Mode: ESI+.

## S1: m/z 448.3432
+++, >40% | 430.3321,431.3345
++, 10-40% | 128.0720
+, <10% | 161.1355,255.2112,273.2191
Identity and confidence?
The ion is C27H46NO4+. It comes off at 258 s.
Annotated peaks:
- m/z 128.0720 C6H10NO2+
- m/z 255.2112 C19H27+ (loss of C8H19NO4)
- m/z 430.3321 C27H44NO3+ (loss of H2O)

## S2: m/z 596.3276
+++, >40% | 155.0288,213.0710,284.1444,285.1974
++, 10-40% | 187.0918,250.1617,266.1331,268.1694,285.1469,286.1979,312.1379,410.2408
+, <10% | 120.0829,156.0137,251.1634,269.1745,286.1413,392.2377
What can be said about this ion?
C32H46N5O4S+; most likely C32H45N5O4S as [M+H]+. No structure assigned. It comes off at 265 s.
Annotated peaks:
- m/z 120.0829 C8H10N+
- m/z 155.0288 C6H7N2OS+
- m/z 156.0137 C6H6NO2S+
- m/z 187.0918 C8H15N2OS+
- m/z 285.1974 C18H25N2O+
- m/z 286.1413 C16H20N3S+
Structure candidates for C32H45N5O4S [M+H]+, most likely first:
- CC(C)C(NC(=O)N(C)Cc1csc(C(C)(C)O)n1)C(=O)NC(Cc1ccccc1)CC(O)C(N)Cc1ccccc1, p=55%
- CC(C)C1=NC(CN(C)C(=O)NC(C(=O)NC(Cc2ccccc2)CC(O)C(N)Cc2ccccc2)C(C)C)=CS1=O, p=4%
- CC(C)c1scc(CN(C)C(=O)NC(C(=O)NC(Cc2ccccc2)CC(O)C(N)Cc2ccccc2)C(C)C)[n+]1[O-], p=3%
- not listed, p=38%

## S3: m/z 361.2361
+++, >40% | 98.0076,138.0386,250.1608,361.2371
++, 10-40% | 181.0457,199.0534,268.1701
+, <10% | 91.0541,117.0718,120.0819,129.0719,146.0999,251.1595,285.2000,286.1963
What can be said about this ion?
Unknown. It comes off at 301 s.

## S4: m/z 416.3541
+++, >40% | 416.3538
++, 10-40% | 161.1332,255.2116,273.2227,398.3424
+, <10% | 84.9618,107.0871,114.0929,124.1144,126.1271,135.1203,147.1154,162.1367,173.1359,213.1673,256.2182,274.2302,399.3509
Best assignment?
C27H45NO2, [M+H]+: Tomatidine or an isomer (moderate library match). CC1CCC2(NC1)OC1CC3C4CCC5CC(O)CCC5(C)C4CCC3(C)C1C2C. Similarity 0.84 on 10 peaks. It comes off at 304 s.
Annotated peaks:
- m/z 107.0871 C8H11+
- m/z 114.0929 C6H12NO+
- m/z 124.1144 C8H14N+
- m/z 126.1271 C8H16N+
- m/z 161.1332 C12H17+
- m/z 255.2116 C19H27+ (loss of C8H19NO2)
- m/z 273.2227 C19H29O+ (loss of C8H17NO)
- m/z 398.3424 C27H44NO+ (loss of H2O)
- m/z 416.3538 C27H46NO2+ precursor

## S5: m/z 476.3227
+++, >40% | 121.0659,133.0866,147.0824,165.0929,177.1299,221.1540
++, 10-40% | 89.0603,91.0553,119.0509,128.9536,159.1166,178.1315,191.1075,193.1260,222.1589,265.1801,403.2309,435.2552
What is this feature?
C24H46NO8+; most likely C24H42O8 as [M+NH4]+. No structure assigned. It comes off at 332 s.
Annotated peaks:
- m/z 89.0603 C4H9O2+
- m/z 91.0553 C7H7+
- m/z 119.0509 C8H7O+
- m/z 121.0659 C8H9O+
- m/z 147.0824 C10H11O+
- m/z 159.1166 C12H15+
- m/z 165.0929 C10H13O2+
- m/z 177.1299 C12H17O+
- m/z 191.1075 C12H15O2+
- m/z 221.1540 C14H21O2+
Structure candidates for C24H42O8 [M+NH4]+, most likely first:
- CC(C)(C)c1ccc(OCCOCCOCCOCCOCCOCCOCCO)cc1 (in silico), p=20%
- not listed, p=80%

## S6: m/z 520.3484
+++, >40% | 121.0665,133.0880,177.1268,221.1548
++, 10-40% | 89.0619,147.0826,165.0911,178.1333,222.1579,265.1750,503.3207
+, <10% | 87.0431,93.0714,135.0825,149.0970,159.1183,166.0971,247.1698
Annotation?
C26H50NO9+; most likely C26H46O9 as [M+NH4]+. No structure assigned. It comes off at 334 s.
Annotated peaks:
- m/z 87.0431 C4H7O2+
- m/z 89.0619 C4H9O2+
- m/z 93.0714 C7H9+
- m/z 121.0665 C8H9O+
- m/z 135.0825 C9H11O+
- m/z 147.0826 C10H11O+
- m/z 149.0970 C10H13O+
- m/z 159.1183 C12H15+
- m/z 165.0911 C10H13O2+
- m/z 221.1548 C14H21O2+
- m/z 247.1698 C16H23O2+
- m/z 503.3207 C26H47O9+ (loss of NH3)
Structure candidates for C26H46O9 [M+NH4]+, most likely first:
- CC(C)(C)c1ccc(OCCOCCOCCOCCOCCOCCOCCOCCO)cc1 (in silico), p=13%
- not listed, p=87%

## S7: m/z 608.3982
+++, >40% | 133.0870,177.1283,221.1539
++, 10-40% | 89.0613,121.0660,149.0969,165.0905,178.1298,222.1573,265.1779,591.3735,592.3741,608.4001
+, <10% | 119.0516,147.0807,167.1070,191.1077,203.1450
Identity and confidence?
C30H58NO11+; most likely C30H54O11 as [M+NH4]+. No structure assigned. It comes off at 334 s.
Annotated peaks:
- m/z 89.0613 C4H9O2+
- m/z 119.0516 C8H7O+
- m/z 121.0660 C8H9O+
- m/z 147.0807 C10H11O+
- m/z 149.0969 C10H13O+
- m/z 165.0905 C10H13O2+
- m/z 167.1070 C10H15O2+
- m/z 177.1283 C12H17O+
- m/z 191.1077 C12H15O2+
- m/z 203.1450 C14H19O+
- m/z 221.1539 C14H21O2+
- m/z 591.3735 C30H55O11+ (loss of NH3)
- m/z 592.3741 C29H54NO11+ (loss of CH4)
- m/z 608.4001 C30H58NO11+ precursor
Structure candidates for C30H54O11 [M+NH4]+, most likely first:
- CC(C)(C)c1ccc(OCCOCCOCCOCCOCCOCCOCCOCCOCCOCCO)cc1 (in silico), p=20%
- CCCCc1ccc(OCCOCCOCCOCCOCCOCCOCCOCCOCCOCCO)cc1, p=6%
- not listed, p=74%

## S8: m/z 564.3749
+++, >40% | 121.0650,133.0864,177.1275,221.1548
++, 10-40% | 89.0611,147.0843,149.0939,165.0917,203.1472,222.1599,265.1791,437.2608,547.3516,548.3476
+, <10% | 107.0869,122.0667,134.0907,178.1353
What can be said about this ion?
C28H54NO10+; most likely C28H50O10 as [M+NH4]+. No structure assigned. It comes off at 335 s.
Annotated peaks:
- m/z 89.0611 C4H9O2+
- m/z 107.0869 C8H11+
- m/z 121.0650 C8H9O+
- m/z 165.0917 C10H13O2+
- m/z 177.1275 C12H17O+
- m/z 221.1548 C14H21O2+
- m/z 265.1791 C16H25O3+
- m/z 547.3516 C28H51O10+ (loss of NH3)
- m/z 548.3476 C27H50NO10+ (loss of CH4)
Structure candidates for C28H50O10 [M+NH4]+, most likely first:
- CC(C)(C)c1ccc(OCCOCCOCCOCCOCCOCCOCCOCCOCCO)cc1 (in silico), p=19%
- not listed, p=81%

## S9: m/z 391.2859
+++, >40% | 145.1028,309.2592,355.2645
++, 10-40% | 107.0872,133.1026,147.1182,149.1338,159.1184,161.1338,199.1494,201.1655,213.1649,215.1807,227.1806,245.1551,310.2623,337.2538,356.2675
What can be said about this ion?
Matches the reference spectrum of 12-Ketolithocholic acid. Formula C24H38O4, ion [M+H]+, structure CC(CCC(=O)O)C1CCC2C3CCC4CC(O)CCC4(C)C3CC(=O)C12C. It comes off at 337 s.
Annotated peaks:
- m/z 107.0872 C8H11+
- m/z 145.1028 C11H13+
- m/z 147.1182 C11H15+
- m/z 149.1338 C11H17+
- m/z 159.1184 C12H15+
- m/z 161.1338 C12H17+
- m/z 199.1494 C15H19+ (loss of C9H20O4)
- m/z 201.1655 C15H21+ (loss of C9H18O4)
- m/z 213.1649 C16H21+ (loss of C8H18O4)
- m/z 215.1807 C16H23+ (loss of C8H16O4)
- m/z 227.1806 C17H23+ (loss of C7H16O4)
- m/z 245.1551 C16H21O2+ (loss of C8H18O2)
- m/z 309.2592 C23H33+ (loss of CH6O4)
- m/z 337.2538 C24H33O+ (loss of 3 H2O)
- m/z 355.2645 C24H35O2+ (loss of 2 H2O)

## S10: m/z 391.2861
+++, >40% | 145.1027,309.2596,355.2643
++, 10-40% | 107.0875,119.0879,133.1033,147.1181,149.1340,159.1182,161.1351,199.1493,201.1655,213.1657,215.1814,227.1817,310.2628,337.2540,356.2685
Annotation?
C24H38O4, seen as [M+H]+. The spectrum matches 12-Ketolithocholic acid, CC(CCC(=O)O)C1CCC2C3CCC4CC(O)CCC4(C)C3CC(=O)C12C (MSI level 2). It comes off at 338 s.
Annotated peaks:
- m/z 107.0875 C8H11+
- m/z 119.0879 C9H11+
- m/z 145.1027 C11H13+
- m/z 147.1181 C11H15+
- m/z 149.1340 C11H17+
- m/z 159.1182 C12H15+
- m/z 161.1351 C12H17+
- m/z 199.1493 C15H19+ (loss of C9H20O4)
- m/z 201.1655 C15H21+ (loss of C9H18O4)
- m/z 213.1657 C16H21+ (loss of C8H18O4)
- m/z 215.1814 C16H23+ (loss of C8H16O4)
- m/z 227.1817 C17H23+ (loss of C7H16O4)
- m/z 309.2596 C23H33+ (loss of CH6O4)
- m/z 337.2540 C24H33O+ (loss of 3 H2O)
- m/z 355.2643 C24H35O2+ (loss of 2 H2O)

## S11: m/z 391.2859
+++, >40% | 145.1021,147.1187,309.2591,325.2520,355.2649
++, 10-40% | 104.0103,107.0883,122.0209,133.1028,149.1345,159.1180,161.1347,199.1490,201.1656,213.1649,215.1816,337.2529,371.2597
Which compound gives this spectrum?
Level 3: C24H38O4 | [M+H]+ | 12-Ketolithocholic acid or isomer | C12(C)C(=O)CC3C(CCC4CC(O)CCC43C)C1CCC2C(C)CCC(=O)O. It comes off at 342 s.
Annotated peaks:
- m/z 145.1021 C11H13+
- m/z 147.1187 C11H15+
- m/z 149.1345 C11H17+
- m/z 159.1180 C12H15+
- m/z 161.1347 C12H17+
- m/z 199.1490 C15H19+ (loss of C9H20O4)
- m/z 201.1656 C15H21+ (loss of C9H18O4)
- m/z 213.1649 C16H21+ (loss of C8H18O4)
- m/z 215.1816 C16H23+ (loss of C8H16O4)
- m/z 309.2591 C23H33+ (loss of CH6O4)
- m/z 337.2529 C24H33O+ (loss of 3 H2O)
- m/z 355.2649 C24H35O2+ (loss of 2 H2O)

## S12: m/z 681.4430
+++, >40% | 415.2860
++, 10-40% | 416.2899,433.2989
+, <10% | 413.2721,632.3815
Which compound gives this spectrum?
No confident match or formula. It comes off at 358 s.

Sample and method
Organism or sample type: Homo sapiens
MS platform: maXis
Preparation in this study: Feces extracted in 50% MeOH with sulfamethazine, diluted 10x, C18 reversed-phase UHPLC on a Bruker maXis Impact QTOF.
Sample: treatment: with buffer; material: feces; method: C18 RP-UHPLC, Bruker maXis Impact; extract: 50% methanol; clinical group: HIV infection with opioid and methamphetamine addiction
Project: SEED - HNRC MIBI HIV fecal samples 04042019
Tags: CMI, SEED, HIV, fecal, Human
